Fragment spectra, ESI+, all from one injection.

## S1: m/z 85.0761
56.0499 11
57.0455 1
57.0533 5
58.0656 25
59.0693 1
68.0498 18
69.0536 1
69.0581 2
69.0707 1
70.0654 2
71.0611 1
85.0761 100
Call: Ion formula C4H9N2+; adduct and structure open. Estimated probability 0.92. Retention time: 7.7 min.
Peaks:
- m/z 85.0761 precursor
- m/z 71.0611 C3H7N2+
- m/z 68.0498 C4H6N+
- m/z 58.0656 C3H8N+
- m/z 56.0499 C3H6N+

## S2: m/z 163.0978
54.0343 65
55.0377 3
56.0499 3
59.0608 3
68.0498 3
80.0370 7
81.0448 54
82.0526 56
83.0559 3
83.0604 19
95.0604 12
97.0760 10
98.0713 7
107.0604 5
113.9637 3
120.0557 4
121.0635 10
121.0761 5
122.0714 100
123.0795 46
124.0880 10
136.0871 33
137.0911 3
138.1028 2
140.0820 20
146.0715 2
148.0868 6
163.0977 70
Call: Ion formula C8H11N4+; adduct and structure open. Estimated probability 1.00. Retention time: 7.7 min.
Peaks:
- m/z 163.0977 precursor
- m/z 136.0871 C7H10N3+
- m/z 124.0880 C6H10N3+
- m/z 123.0795 C6H9N3+•
- m/z 122.0714 C6H8N3+
- m/z 121.0761 C7H9N2+
- m/z 121.0635 C6H7N3+•
- m/z 107.0604 C6H7N2+
- m/z 98.0713 C4H8N3+
- m/z 97.0760 C5H9N2+
- m/z 95.0604 C5H7N2+
- m/z 83.0604 C4H7N2+
- m/z 81.0448 C4H5N2+
- m/z 54.0343 C3H4N+

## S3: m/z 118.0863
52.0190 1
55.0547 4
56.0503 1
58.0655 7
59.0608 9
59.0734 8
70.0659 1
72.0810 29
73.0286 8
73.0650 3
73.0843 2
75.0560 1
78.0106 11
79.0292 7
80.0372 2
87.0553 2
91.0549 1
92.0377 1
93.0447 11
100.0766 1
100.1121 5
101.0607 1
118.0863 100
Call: Ion formula C5H12NO2+; adduct and structure open. Estimated probability 1.00. Retention time: 7.7 min.
Peaks:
- m/z 118.0863 precursor
- m/z 101.0607 C5H9O2+
- m/z 100.0766 C5H10NO+
- m/z 73.0650 C4H9O+
- m/z 73.0286 C3H5O2+
- m/z 72.0810 C4H10N+
- m/z 58.0655 C3H8N+
- m/z 55.0547 C4H7+

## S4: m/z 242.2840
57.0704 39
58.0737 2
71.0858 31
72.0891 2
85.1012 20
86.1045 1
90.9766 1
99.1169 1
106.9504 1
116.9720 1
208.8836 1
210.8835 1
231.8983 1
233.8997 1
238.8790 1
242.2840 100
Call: Ion formula C16H36N+; adduct and structure open. Likely class: Organonitrogen compounds. Estimated probability 1.00. Retention time: 7.8 min.
Peaks:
- m/z 242.2840 precursor
- m/z 85.1012 C6H13+
- m/z 71.0858 C5H11+
- m/z 57.0704 C4H9+

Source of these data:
Species: Mus musculus
MS platform: Q-Exactive
Preparation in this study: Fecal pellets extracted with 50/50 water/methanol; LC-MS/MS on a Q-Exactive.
Run details: genotype: LDLR knockout; dose: 4 weeks; setting: In chamber; material: feces; treatment: intermittent hypoxia (IHH); time: collection 2; latitude and longitude as deposited: 32.84 N, 117.26 W; extract: 50/50 water/methanol; cage: 9; medium: high-fat diet
Study: Mouse Fecal Metabolites
Keywords: Mouse, Fecal, Feces
